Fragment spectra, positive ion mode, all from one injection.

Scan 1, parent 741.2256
>10%: 71.050 [C4H7O+],85.029 [C4H5O2+],129.055 [C6H9O3+],283.060 [C16H11O5+],313.070 [C17H13O6+],337.070 [C19H13O6+],367.081 [C20H15O7+],379.081 [C21H15O7+],397.092 [C21H17O8+],415.102 [C21H19O9+],445.113 [C22H21O10+],475.124 [C23H23O11+],499.123 [C25H23O11+],529.134 [C26H25O12+],541.134,559.144 [C27H27O13+],577.155 [C27H29O14+],595.166 [C27H31O15+]
<10%: 295.060 [C17H11O5+],349.070 [C20H13O6+],355.080 [C19H15O7+],361.070 [C21H13O6+],393.097 [C22H17O7+],411.109 [C22H19O8+],433.112 [C21H21O10+],439.103 [C23H19O9+],441.116 [C23H21O9+],457.112 [C23H21O10+],465.120,507.126,517.135 [C25H25O12+],525.139,573.157,603.173 [C29H31O14+],619.164 [C29H31O15+],687.191 [C33H35O16+ loss of 3 H2O]
ID: Likely formula C33H40O19 ([M+H]+, ion C33H41O19+). Class: Flavonoids. (p = 0.99). It comes off at 1.9 min.

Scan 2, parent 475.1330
>10%: 313.070 [C17H13O6+],355.089 [C16H16N2NaO6+],360.106 [C16H19NNaO7+],475.131 [precursor]
<10%: 52.031,143.031 [C4H8NaO4+],156.026 [C4H7NNaO4+],220.152,336.067,336.110,336.120 [C18H19NNaO4+],342.094 [C16H17NNaO6+],385.136 [C18H22N2NaO6+ loss of C2H2O4],423.065,457.117
ID: Likely formula C20H24N2O10 ([M+Na]+, ion C20H24N2NaO10+). This ion alone may not settle the call. (p = 0.93). It comes off at 3.5 min.

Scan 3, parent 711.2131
>10%: 71.050 [C4H7O+],85.029 [C4H5O2+],283.060 [C16H11O5+],313.070 [C17H13O6+],337.070 [C19H13O6+],367.081 [C20H15O7+],385.092 [C20H17O8+],475.124 [C23H23O11+],499.124 [C25H23O11+],529.134 [C26H25O12+],547.144 [C26H27O13+],565.155 [C26H29O14+]
<10%: 129.055 [C6H9O3+],337.109,349.071 [C20H13O6+],403.102,445.112 [C22H21O10+],565.066
ID: Likely formula C32H38O18 ([M+H]+, ion C32H39O18+). Class: Flavonoids. (p = 1.00). It comes off at 3.7 min.

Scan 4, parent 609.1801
>10%: 71.050 [C4H7O+],85.029 [C4H5O2+],285.075 [C16H13O5+],313.070 [C17H13O6+],327.085 [C18H15O6+],328.088,343.081 [C18H15O7+],367.081 [C20H15O7+],393.097,397.091 [C21H17O8+],409.091,411.107 [C22H19O8+],427.101 [C22H19O9+],445.113 [C22H21O10+],447.129 [C22H23O10+],463.123 [C22H23O11+],505.134 [C24H25O12+],529.135 [C26H25O12+ loss of C2H8O3],555.151 [C28H27O12+ loss of 3 H2O],573.161 [C28H29O13+ loss of 2 H2O],591.173 [C28H31O14+ loss of H2O]
<10%: 69.034,129.055 [C6H9O3+],301.070 [C16H13O6+],325.070 [C18H13O6+],344.083,379.081,385.090 [C20H17O8+],391.081,429.120 [C22H21O9+],435.107,453.118,471.128,475.125 [C23H23O11+],511.117,609.173
ID: Likely formula C28H32O15 ([M+H]+, ion C28H33O15+). Class: Flavonoids. (p = 0.99). It comes off at 4.3 min.

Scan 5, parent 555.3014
>10%: 85.029 [C4H5O2+],177.164 [C13H21+],195.174 [C13H23O+],213.185 [C13H25O2+],217.097,231.195 [C13H27O3+]
<10%: 81.070 [C6H9+],82.911,91.039 [C3H7O3+],95.086 [C7H11+],107.086,109.101,121.102 [C9H13+],127.039,135.116,144.081,145.049 [C6H9O4+],152.108,163.060 [C6H11O5+],183.174 [C12H23O+],336.027,336.060,336.095
ID: Likely formula C25H46O13 ([M+H]+, ion C25H47O13+). (p = 0.95). It comes off at 3.9 min.

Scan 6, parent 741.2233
>10%: 85.029 [C4H5O2+],271.059 [C15H11O5+],287.055 [C15H11O6+],313.071 [C17H13O6+],325.070 [C18H13O6+],337.071 [C19H13O6+],349.070 [C20H13O6+],355.079,379.081 [C21H15O7+],397.092 [C21H17O8+],405.097 [C23H17O7+],423.107 [C23H19O8+],433.112 [C21H21O10+],441.119 [C23H21O9+],457.114 [C23H21O10+],475.123 [C23H23O11+],481.112,489.116,499.125 [C25H23O11+],507.131,517.136 [C25H25O12+],525.140,541.135,543.149 [C27H27O12+],585.160,603.169 [C29H31O14+],619.164 [C29H31O15+],643.163,661.176 [C31H33O16+ loss of C2H8O3],687.192 [C33H35O16+ loss of 3 H2O],705.205 [C33H37O17+ loss of 2 H2O],723.209
<10%: 447.108,471.108,595.164 [C27H31O15+],637.174 [C29H33O16+]
ID: Likely formula C33H40O19 ([M+H]+, ion C33H41O19+). Class: Flavonoids. (p = 0.99). It comes off at 3.8 min.

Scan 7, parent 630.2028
>10%: 125.060 [C7H9O2+],165.018 [C8H5O4+],336.036 [C14H10NO9+],336.070 [C15H14NO8+]
<10%: 82.953,85.029 [C4H5O2+],142.842,289.070 [C15H13O6+],301.347,336.107 [C16H18NO7+]
ID: Likely formula C27H32O16 ([M+NH4]+, ion C27H36NO16+). (p = 0.96). It comes off at 3.7 min.

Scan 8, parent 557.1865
>10%: 233.081 [C13H13O4+],245.081 [C14H13O4+],257.081 [C15H13O4+],275.091 [C15H15O5+],299.091 [C17H15O5+]
<10%: 85.029 [C4H5O2+],97.029 [C5H5O2+],127.039 [C6H7O3+],145.049 [C6H9O4+],215.070 [C13H11O3+],311.091,323.092,329.102 [C18H17O6+],341.101,359.112 [C19H19O7+],377.123 [C19H21O8+],395.133 [C19H23O9+]
ID: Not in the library, but it fragments like Torachrysone 8-O-|A-D-glucoside (COc1cc(OC2OC(COC3OC(CO)C(O)C(O)C3O)C(O)C(O)C2O)c2c(O)c(C(C)=O)c(C)cc2c1) offset by -14.0157 = -CH2. Formula C25H32O14, [M+H]+. Likely change: one CH2 fewer (demethylated form or lower homolog). The formula is firmer than the structure. It comes off at 4.2 min.

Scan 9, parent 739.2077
>10%: 329.065 [C17H13O7+],369.060 [C19H13O8+],413.086 [C21H17O9+],431.097 [C21H19O10+],575.139 [C27H27O14+],593.150 [C27H29O15+]
<10%: 71.050 [C4H7O+],85.029 [C4H5O2+],129.054,299.055,315.050 [C16H11O7+],327.050,367.081 [C20H15O7+],385.093,387.071 [C19H15O9+],395.076 [C21H15O8+],491.118 [C23H23O12+],531.113 [C25H23O13+],549.123
ID: Likely formula C33H38O19 ([M+H]+, ion C33H39O19+). (p = 0.86). It comes off at 4.2 min.

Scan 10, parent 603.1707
>10%: 325.070 [C18H13O6+],339.085 [C19H15O6+],355.081 [C19H15O7+],367.081 [C20H15O7+],395.076 [C21H15O8+],421.091 [C23H17O8+],439.102 [C23H19O9+]
<10%: 71.050,85.029 [C4H5O2+],341.066 [C18H13O7+],353.065 [C19H13O7+],365.102 [C21H17O6+],377.065 [C21H13O7+],393.096 [C22H17O7+],411.107 [C22H19O8+],413.088 [C21H17O9+],457.113 [C23H21O10+]
ID: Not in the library, but it fragments like Cassiaoccidentalin A (CC1OC(c2c(O)cc3oc(-c4ccc(O)cc4)cc(=O)c3c2O)C(OC2OC(C)C(O)C(O)C2O)C(=O)C1O) offset by +42.0106 = +C2H2O. Ion C29H31O14+, neutral C29H30O14. The formula is firmer than the structure. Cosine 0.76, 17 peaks. It comes off at 4.4 min.

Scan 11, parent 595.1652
>10%: 313.070 [C17H13O6+],343.081,367.081 [C20H15O7+],379.081,397.091 [C21H17O8+],415.102 [C21H19O9+]
<10%: 85.029 [C4H5O2+],287.055,325.070,329.065,383.075,413.086,431.096,433.112 [C21H21O10+],449.108
ID: Level 3: C27H30O15 | [M+H]+ | Saponarin or isomer | c1(-c2ccc(O)cc2)cc(=O)c2c(O)c(C3OC(CO)C(O)C(O)C3O)c(OC3OC(CO)C(O)C(O)C3O)cc2o1. Belongs to Phenylpropanoids and polyketides > Flavonoids. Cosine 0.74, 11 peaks. It comes off at 4.3 min.

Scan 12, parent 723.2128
>10%: 85.029 [C4H5O2+],313.070 [C17H13O6+],351.086 [C20H15O6+],353.065 [C19H13O7+],397.091 [C21H17O8+],415.102 [C21H19O9+],475.123 [C23H23O11+],515.118 [C25H23O12+],559.144 [C27H27O13+],577.155 [C27H29O14+]
<10%: 71.050 [C4H7O+],129.055 [C6H9O3+],283.060 [C16H11O5+],299.055 [C16H11O6+],311.055 [C17H11O6+],369.096 [C20H17O7+],371.076 [C19H15O8+],379.081 [C21H15O7+],461.107,533.129
ID: Likely formula C33H38O18 ([M+H]+, ion C33H39O18+). (p = 0.90). It comes off at 4.2 min.

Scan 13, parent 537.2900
>10%: 85.029 [C4H5O2+],95.086 [C7H11+],103.039 [C4H7O3+],127.039 [C6H7O3+],145.050 [C6H9O4+],163.060 [C6H11O5+],177.164 [C13H21+],195.174 [C13H23O+],213.185 [C13H25O2+],231.195 [C13H27O3+]
<10%: 69.034,81.070 [C6H9+],85.065,97.029,99.081,107.086 [C8H11+],109.029 [C6H5O2+],109.102,121.102 [C9H13+],135.117,137.133 [C10H17+],183.174 [C12H23O+],187.060 [C8H11O5+],205.070,231.172,255.064,271.080 [C12H15O7+],289.091 [C12H17O8+],307.102 [C12H19O9+]
ID: The ion is C25H45O12+. (p = 0.99). It comes off at 4.3 min.

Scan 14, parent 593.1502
>10%: 339.051 [C18H11O7+],341.065 [C18H13O7+],353.067 [C19H13O7+],369.060 [C19H13O8+],381.059 [C20H13O8+],393.061,395.076 [C21H15O8+],407.076,411.071 [C21H15O9+],413.087 [C21H17O9+],425.087 [C22H17O9+],435.067,437.087,443.098 [C22H19O10+],455.097 [C23H19O10+],471.094 [C23H19O11+],473.107 [C23H21O11+],477.077,479.098 [C25H19O10+],489.102 [C23H21O12+],495.091 [C25H19O11+ loss of C2H10O4],497.107 [C25H21O11+ loss of C2H8O4],509.106 [C26H21O11+ loss of CH8O4],513.102 [C25H21O12+ loss of C2H8O3],521.109 [C27H21O11+ loss of H8O4],527.119 [C26H23O12+ loss of CH6O3],531.111 [C25H23O13+ loss of C2H6O2],539.117 [C27H23O12+ loss of 3 H2O],557.129 [C27H25O13+ loss of 2 H2O],575.139 [C27H27O14+ loss of H2O]
<10%: 311.055 [C17H11O6+],327.049 [C17H11O7+],371.076 [C19H15O8+],419.076,431.097 [C21H19O10+],503.099 [C27H19O10+ loss of H10O5]
ID: Likely formula C27H28O15 ([M+H]+, ion C27H29O15+). (p = 0.95). It comes off at 4.1 min.

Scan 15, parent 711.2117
>10%: 71.050 [C4H7O+],85.029 [C4H5O2+],283.060 [C16H11O5+],313.071 [C17H13O6+],337.070 [C19H13O6+],367.081 [C20H15O7+],385.092 [C20H17O8+],445.112 [C22H21O10+],475.124 [C23H23O11+],499.126 [C25H23O11+],529.137 [C26H25O12+],547.147 [C26H27O13+],565.155 [C26H29O14+]
<10%: 97.090,217.807,336.167,336.266,355.197,403.098
ID: Likely formula C32H38O18 ([M+H]+, ion C32H39O18+). Class: Flavonoids. (p = 1.00). It comes off at 1.9 min.

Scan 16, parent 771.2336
>10%: 317.065 [C16H13O7+],329.065 [C17H13O7+],343.081 [C18H15O7+],367.080 [C20H15O7+],373.092 [C19H17O8+],385.091 [C20H17O8+],395.077 [C21H15O8+],411.107 [C22H19O8+],413.087 [C21H17O9+],427.101 [C22H19O9+],429.118 [C22H21O9+],447.129 [C22H23O10+],479.118 [C22H23O12+],505.134 [C24H25O12+],547.144 [C26H27O13+],573.157,589.156 [C28H29O14+],591.170 [C28H31O14+],607.163,609.181 [C28H33O15+]
<10%: 71.050 [C4H7O+],85.029 [C4H5O2+],301.070 [C16H13O6+],315.049 [C16H11O7+],409.092 [C22H17O8+],445.111 [C22H21O10+],475.121,477.102 [C22H21O12+],491.117,529.134 [C26H25O12+],535.144 [C25H27O13+],557.129,571.147,575.139 [C27H27O14+],593.149 [C27H29O15+],625.176 [C28H33O16+]
ID: Likely formula C34H42O20 ([M+H]+, ion C34H43O20+). (p = 0.98). It comes off at 4.4 min.

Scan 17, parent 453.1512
>10%: 130.065 [C9H8N+],134.045 [C4H8NO4+],172.076 [C11H10NO+],273.087 [C14H13N2O4+],291.097 [C14H15N2O5+],333.108 [C16H17N2O6+]
<10%: 85.029,88.040,176.070,200.071,238.086,245.092,274.108,287.103,292.118
ID: Likely formula C20H24N2O10 ([M+H]+, ion C20H25N2O10+). Class: Nucleoside and nucleotide analogues. (p = 0.98). It comes off at 3.5 min.
Candidates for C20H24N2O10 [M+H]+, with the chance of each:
16% O=C(O)CC(NC(=O)Cc1cn(C2OC(CO)C(O)C(O)C2O)c2ccccc12)C(=O)O (in silico)
84% none of these

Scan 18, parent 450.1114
>10%: 299.055,300.058,329.065,330.069,340.089 [C18H12F2N3O2+],354.069 [C18H10F2N3O3+ loss of C3H4N4],366.069 [C19H10F2N3O3+ loss of C2H4N4],378.069,384.079,396.079,414.090 [C21H10F2N7O+ loss of 2 H2O],432.100 [C21H12F2N7O2+ loss of H2O],450.111 [precursor]
<10%: 287.055,288.058,312.058,326.074,328.054,353.065,368.084 [C19H12F2N3O3+ loss of C2H2N4],383.076
ID: Level 4: C21H14F2N7O3+. It comes off at 4.1 min.

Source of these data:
Source: Senna hebecarpa
Instrument: Orbitrap Fusion
Study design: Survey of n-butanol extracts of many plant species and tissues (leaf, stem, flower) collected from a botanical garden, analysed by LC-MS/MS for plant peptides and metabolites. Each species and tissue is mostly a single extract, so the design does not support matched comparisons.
Run details: setting: botanical garden, adult live plants
Title: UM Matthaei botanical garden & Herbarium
